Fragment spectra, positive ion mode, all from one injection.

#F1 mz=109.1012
55.0547 7 C4H7+ (loss of C4H6)
67.0546 100 C5H7+ (loss of C3H6)
79.0544 4 C6H7+ (loss of C2H6)
81.0700 25 C6H9+ (loss of C2H4)
87.0041 7
109.1012 69 C8H13+ (precursor)
ID: Ion formula C8H13+; adduct and structure open. tR 5.3 min.

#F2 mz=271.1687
123.0804 31 C8H11O+ (loss of C10H12O)
145.1008 8 C11H13+ (loss of C7H10O2)
159.1170 39 C12H15+ (loss of C6H8O2)
169.1009 21 C13H13+ (loss of C5H10O2)
171.1165 8 C13H15+ (loss of C5H8O2)
183.1171 11 C14H15+ (loss of C4H8O2)
211.1476 10 C16H19+ (loss of C2H4O2)
225.1643 51 C17H21+ (loss of CH2O2)
253.1950 24
271.1693 100 C18H23O2+ (precursor)
ID: Ion formula C18H23O2+; adduct and structure open. tR 5.4 min.

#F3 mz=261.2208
81.0702 26 C6H9+ (loss of C12H20O)
95.0856 27 C7H11+ (loss of C11H18O)
119.0854 26 C9H11+ (loss of C9H18O)
121.1013 29 C9H13+ (loss of C9H16O)
133.1012 25 C10H13+ (loss of C8H16O)
147.1172 34 C11H15+ (loss of C7H14O)
161.1326 23 C12H17+ (loss of C6H12O)
215.1428 26
243.2108 30 C18H27+ (loss of H2O)
261.2211 100 C18H29O+ (precursor)
ID: Ion formula C18H29O+; adduct and structure open. tR 5.4 min.

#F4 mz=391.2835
95.0854 19 C7H11+
137.0598 22
145.1011 55 C11H13+
149.1322 21 C11H17+
159.1167 15 C12H15+
199.1479 16 C15H19+ (loss of C9H20O4)
309.2569 100 C23H33+ (loss of CH6O4)
337.2531 21 C24H33O+ (loss of 3 H2O)
355.2638 56 C24H35O2+ (loss of 2 H2O)
373.2744 26 C24H37O3+ (loss of H2O)
ID: C24H38O4, seen as [M+H]+. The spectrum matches 12-Ketolithocholic acid, CC(CCC(=O)O)C1CCC2C3CCC4CC(O)CCC4(C)C3CC(=O)C12C (MSI level 2). Stereochemistry is not determined. tR 5.4 min.

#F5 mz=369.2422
85.0285 14 C4H5O2+
123.0805 11 C8H11O+
175.1116 43 C12H15O+ (loss of C12H18O2)
201.1270 29 C14H17O+ (loss of C10H16O2)
215.1426 18 C15H19O+ (loss of C9H14O2)
227.1439 16 C16H19O+ (loss of C8H14O2)
305.2274 11 C23H29+ (loss of CH2O2 + H2O)
333.2220 49 C24H29O+ (loss of 2 H2O)
351.2324 88 C24H31O2+ (loss of H2O)
369.2418 100 C24H33O3+ (precursor)
ID: Ion formula C24H33O3+; adduct and structure open. tR 5.4 min.

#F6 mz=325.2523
95.0854 7 C7H11+
107.0855 11 C8H11+
109.1014 7 C8H13+
119.0854 8 C9H11+
121.1011 9 C9H13+
159.1171 11 C12H15+ (loss of C11H18O)
215.1796 84 C16H23+ (loss of C7H10O)
290.1463 7
302.1530 6
325.2524 100 C23H33O+ (precursor)
ID: Ion formula C23H33O+; adduct and structure open. tR 5.4 min.

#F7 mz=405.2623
95.0857 12 C7H11+
123.0807 12 C8H11O+
157.1030 10
159.1172 12 C12H15+
175.1117 10 C12H15O+
201.1648 11 C15H21+
333.2210 49 C24H29O+ (loss of H8O4)
341.2468 14 C23H33O2+ (loss of CH2O2 + H2O)
351.2324 100 C24H31O2+ (loss of 3 H2O)
369.2427 33 C24H33O3+ (loss of 2 H2O)
ID: C24H37O5+; most likely C24H36O5 as [M+H]+. No structure assigned. Class: Steroids and steroid derivatives. tR 5.4 min.
Ranked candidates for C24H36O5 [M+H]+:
- 6,7-diketolithocholic acid, CC(CCC(=O)O)C1CCC2C3C(=O)C(=O)C4CC(O)CCC4(C)C3CCC12C (15%)
- CC(CCC(=O)O)C1CCC2C3CC(=O)C4=CC(O)CCC4(C)C3CC(O)C12C (5%)
- something else (80%)

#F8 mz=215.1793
95.0854 9 C7H11+ (loss of C9H12)
105.0697 10 C8H9+ (loss of C8H14)
107.0853 12 C8H11+ (loss of C8H12)
119.0857 12 C9H11+ (loss of C7H12)
121.1013 11 C9H13+ (loss of C7H10)
133.1013 14 C10H13+ (loss of C6H10)
145.1013 18 C11H13+ (loss of C5H10)
159.1171 19 C12H15+ (loss of C4H8)
173.1330 10 C13H17+ (loss of C3H6)
215.1796 100 C16H23+ (precursor)
ID: Ion formula C16H23+; adduct and structure open. tR 5.4 min.

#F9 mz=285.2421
57.0340 29 C3H5O+
57.0704 94 C4H9+
67.0547 11 C5H7+
69.0702 19 C5H9+
71.0859 57 C5H11+
81.0701 27 C6H9+
85.1012 37 C6H13+
95.0855 47 C7H11+ (loss of C10H22O3)
109.1014 23 C8H13+ (loss of C9H20O3)
285.2438 100 C17H33O3+ (precursor)
ID: Lipid MG 14:0 (C17H34O4, [M+H-H2O]+), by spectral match. tR 5.5 min.

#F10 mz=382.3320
50.9920 2
67.0547 5 C5H7+
95.0860 4 C7H11+
102.0915 39 C5H12NO+
104.1069 23 C5H14NO+
121.1016 3 C9H13+
126.0022 3
130.9662 3
375.2180 3
382.3319 100 C23H44NO3+ (precursor)
ID: Ion formula C23H44NO3+; adduct and structure open. tR 5.5 min.

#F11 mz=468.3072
60.0812 6 C3H10N+
86.0966 24 C5H12N+
104.1071 95 C5H14NO+
124.9998 8 C2H6O4P+
184.0735 100 C5H15NO4P+
355.2622 13 C17H40O5P+ (loss of C5H7NO2)
450.2982 7 C22H45NO6P+ (loss of H2O)
468.3076 14 C22H47NO7P+ (precursor)
ID: lysophosphatidylcholine; LPC 14:0; C22H46NO7P; [M+H]+. tR 5.6 min.

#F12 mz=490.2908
74.1045 5
79.0349 5
81.8779 5
86.0968 13 C5H12N+
91.9135 9
104.1071 100 C5H14NO+
146.9818 11 C2H5NaO4P+
176.9377 5
431.2158 38 C19H37NaO7P+ (loss of C3H9N)
ID: [M+Na]+ of LPC 14:0, C22H46NO7P. tR 5.6 min.

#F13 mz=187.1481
81.0703 3 C6H9+ (loss of C8H10)
88.0216 13
91.0542 4 C7H7+ (loss of C7H12)
105.0697 4 C8H9+ (loss of C6H10)
117.0699 4 C9H9+ (loss of C5H10)
119.0865 3 C9H11+ (loss of C5H8)
131.0858 20 C10H11+ (loss of C4H8)
145.1014 64 C11H13+ (loss of C3H6)
159.1170 19 C12H15+ (loss of C2H4)
187.1484 100 C14H19+ (precursor)
ID: Ion formula C14H19+; adduct and structure open. tR 5.7 min.

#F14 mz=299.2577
57.0340 26 C3H5O+
57.0704 61 C4H9+
69.0702 31 C5H9+
71.0859 58 C5H11+
81.0702 37 C6H9+
83.0858 19 C6H11+
85.1014 30 C6H13+
95.0856 45 C7H11+
109.1012 25 C8H13+ (loss of C10H22O3)
299.2582 100 C18H35O3+ (precursor)
ID: Ion formula C18H35O3+; adduct and structure open. Class: Glycerolipids. tR 5.7 min.

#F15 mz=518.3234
60.0812 4 C3H10N+
86.0965 26 C5H12N+
104.1070 91 C5H14NO+
124.9999 7 C2H6O4P+
184.0735 100 C5H15NO4P+
ID: Level 3: LPC 18:3 | C26H48NO7P | [M+H]+. tR 5.7 min.

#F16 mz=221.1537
81.0701 16 C6H9+ (loss of C8H12O2)
105.0701 17 C8H9+ (loss of C6H12O2)
107.0856 36 C8H11+ (loss of C6H10O2)
119.0856 24 C9H11+ (loss of C5H10O2)
159.1171 19 C12H15+ (loss of C2H6O2)
161.1326 100 C12H17+ (loss of C2H4O2)
175.1481 23 C13H19+ (loss of CH2O2)
185.1327 18 C14H17+ (loss of 2 H2O)
203.1433 36 C14H19O+ (loss of H2O)
221.1539 65 C14H21O2+ (precursor)
ID: Ion formula C14H21O2+; adduct and structure open. tR 5.7 min.

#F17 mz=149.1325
67.0546 11 C5H7+ (loss of C6H10)
69.0703 9 C5H9+ (loss of C6H8)
79.0545 19 C6H7+ (loss of C5H10)
81.0701 36 C6H9+ (loss of C5H8)
91.0542 7 C7H7+ (loss of C4H10)
93.0700 70 C7H9+ (loss of C4H8)
105.0701 8 C8H9+ (loss of C3H8)
107.0856 57 C8H11+ (loss of C3H6)
121.1013 28 C9H13+ (loss of C2H4)
149.1326 100 C11H17+ (precursor)
ID: Ion formula C11H17+; adduct and structure open. tR 5.7 min.

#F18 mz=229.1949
95.0856 9 C7H11+ (loss of C10H14)
107.0856 8 C8H11+ (loss of C9H14)
119.0856 9 C9H11+ (loss of C8H14)
121.1012 8 C9H13+ (loss of C8H12)
133.1012 11 C10H13+ (loss of C7H12)
135.1169 10 C10H15+ (loss of C7H10)
147.1169 10 C11H15+ (loss of C6H10)
159.1170 9 C12H15+ (loss of C5H10)
173.1327 11 C13H17+ (loss of C4H8)
229.1953 100 C17H25+ (precursor)
ID: Ion formula C17H25+; adduct and structure open. tR 5.7 min.

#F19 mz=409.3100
95.0856 63 C7H11+
107.0855 44 C8H11+
121.1012 58 C9H13+
133.1012 41 C10H13+
135.1169 45 C10H15+
147.1169 46 C11H15+
149.1326 49 C11H17+
355.2634 46 C24H35O2+ (loss of C4H6)
356.2669 61
409.3086 100 C28H41O2+ (precursor)
ID: Ion formula C28H41O2+; adduct and structure open. tR 5.8 min.

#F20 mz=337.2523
81.0701 6 C6H9+
95.0855 6 C7H11+
121.1012 9 C9H13+
159.1173 9 C12H15+ (loss of C12H18O)
211.1478 7 C16H19+ (loss of C8H14O)
213.1638 15 C16H21+ (loss of C8H12O)
223.1480 8 C17H19+ (loss of C7H14O)
267.2108 7 C20H27+ (loss of C4H6O)
319.2423 22 C24H31+ (loss of H2O)
337.2527 100 C24H33O+ (precursor)
ID: Ion formula C24H33O+; adduct and structure open. tR 5.8 min.

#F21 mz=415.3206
95.0856 21 C7H11+
105.0702 17 C8H9+
107.0859 32 C8H11+
119.0856 23 C9H11+
133.1013 17 C10H13+
145.1016 25 C11H13+
147.1168 22 C11H15+
173.1325 21 C13H17+
289.2172 18 C19H29O2+ (loss of C8H14O)
397.3098 100 C27H41O2+ (loss of H2O)
ID: Ion formula C27H43O3+; adduct and structure open. tR 5.8 min.

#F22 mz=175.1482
81.0701 8 C6H9+ (loss of C7H10)
91.0544 6 C7H7+ (loss of C6H12)
95.0855 7 C7H11+ (loss of C6H8)
105.0699 18 C8H9+ (loss of C5H10)
119.0857 34 C9H11+ (loss of C4H8)
133.1013 23 C10H13+ (loss of C3H6)
147.0636 7
147.1169 19 C11H15+ (loss of C2H4)
151.9379 14
175.1481 100 C13H19+ (precursor)
ID: Ion formula C13H19+; adduct and structure open. tR 5.9 min.

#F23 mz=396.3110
60.0812 19 C3H10N+
69.0703 8 C5H9+
85.0286 100 C4H5O2+
95.0856 8 C7H11+
396.3111 47 C23H42NO4+ (precursor)
ID: Ion formula C23H42NO4+; adduct and structure open. tR 5.9 min.

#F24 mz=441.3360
95.0855 100 C7H11+
109.1013 80 C8H13+
121.1012 66 C9H13+
133.1011 50 C10H13+
147.1172 57 C11H15+
149.1326 89 C11H17+
155.0102 58
161.1325 51 C12H17+
203.1797 49 C15H23+
441.3370 79 C29H45O3+ (precursor)
ID: Level 3: related to the [M+H-2H2O]+ ion of Obeticholic acid, CCC1C(O)C2C3CCC(C(C)CCC(=O)O)C3(C)CCC2C2(C)CCC(O)CC12, with +C3H4O (+56.0262 Da). Ion formula C29H45O3+. The scaffold is a hypothesis. tR 5.9 min.

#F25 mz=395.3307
81.0701 24 C6H9+
95.0854 36 C7H11+
109.1012 21 C8H13+
119.0855 40 C9H11+
149.1329 29 C11H17+
159.1167 34 C12H15+
173.1327 46 C13H17+
187.1481 62 C14H19+
189.1642 26 C14H21+
395.3323 100 C28H43O+ (precursor)
ID: Ion formula C28H43O+; adduct and structure open. tR 6.0 min.

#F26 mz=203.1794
95.0854 35 C7H11+ (loss of C8H12)
105.0699 17 C8H9+ (loss of C7H14)
107.0852 23 C8H11+ (loss of C7H12)
109.1013 22 C8H13+ (loss of C7H10)
119.0858 18 C9H11+ (loss of C6H12)
121.1014 16 C9H13+ (loss of C6H10)
133.1012 20 C10H13+ (loss of C5H10)
147.1168 38 C11H15+ (loss of C4H8)
161.1322 16 C12H17+ (loss of C3H6)
203.1796 100 C15H23+ (precursor)
ID: Ion formula C15H23+; adduct and structure open. tR 6.0 min.

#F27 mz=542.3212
86.0966 17 C5H12N+
104.1070 100 C5H14NO+
146.9819 17 C2H5NaO4P+
483.2485 30 C23H41NaO7P+ (loss of C3H9N)
542.3198 4 C26H50NNaO7P+ (precursor)
ID: C26H50NNaO7P+; most likely C26H50NO7P as [M+Na]+. No structure assigned. Class: Glycerophospholipids. tR 6.0 min.

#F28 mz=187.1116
88.0217 7
117.0699 28 C9H9+ (loss of C4H6O)
119.0855 4 C9H11+ (loss of C4H4O)
131.0855 18 C10H11+ (loss of C3H4O)
145.0648 6 C10H9O+ (loss of C3H6)
145.1013 56 C11H13+ (loss of C2H2O)
159.1172 27 C12H15+ (loss of CO)
162.0630 5
172.1248 4
187.1118 100 C13H15O+ (precursor)
ID: Ion formula C13H15O+; adduct and structure open. tR 6.1 min.

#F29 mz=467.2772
81.0701 8 C6H9+
95.0856 12 C7H11+
98.9842 44 H4O4P+
104.1069 6
155.0104 100 C3H8O5P+
173.0214 18 C3H10O6P+
229.0471 17 C6H14O7P+
ID: Ion formula C22H44O8P+; adduct and structure open. tR 6.1 min.

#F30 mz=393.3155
95.0855 23 C7H11+
109.1013 33 C8H13+
121.1011 22 C9H13+
147.1167 27 C11H15+
149.1325 21 C11H17+
163.1483 31 C12H19+
253.1949 21 C19H25+ (loss of C9H16O)
293.2269 32 C22H29+ (loss of C6H12O)
375.3052 28 C28H39+ (loss of H2O)
393.3153 100 C28H41O+ (precursor)
ID: Ion formula C28H41O+; adduct and structure open. tR 6.1 min.

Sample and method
Source: Mus musculus
MS platform: Q Exactive
Latitude and longitude as deposited: 40.10 N, 107.25 W
Material: feces
Social defeat: SD
Time: day -1
Method: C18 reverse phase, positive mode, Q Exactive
Treatment: vehicle (borate-buffered saline)
Setting: chronic disruption of rhythms
Strain: C57BL/6N
Study: ONR Primary - Stool
Tags: GNPS, stool, sleep, metabolomics
